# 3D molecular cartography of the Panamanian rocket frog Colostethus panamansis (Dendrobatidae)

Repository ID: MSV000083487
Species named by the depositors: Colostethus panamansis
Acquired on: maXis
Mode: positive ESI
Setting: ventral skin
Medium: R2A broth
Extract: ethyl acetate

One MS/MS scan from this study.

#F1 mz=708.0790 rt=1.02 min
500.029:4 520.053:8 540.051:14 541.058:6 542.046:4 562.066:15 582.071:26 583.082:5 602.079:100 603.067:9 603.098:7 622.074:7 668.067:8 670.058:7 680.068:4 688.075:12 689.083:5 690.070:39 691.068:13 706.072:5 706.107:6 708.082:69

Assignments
F1 (708.0790): Formula C19H22FN5O23 ([M+H]+), rings plus double bonds: 11. No structure assigned.
Peaks:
- m/z 602.079 C18H21FN3O19+
- m/z 603.067 C17H20FN4O19+
- m/z 668.067 C18H23FN3O23+ (loss of CN2)
- m/z 688.075 C19H22N5O23+ (loss of HF)
- m/z 690.070 C19H21FN5O22+ (loss of H2O)
- m/z 708.082 C19H23FN5O23+ precursor
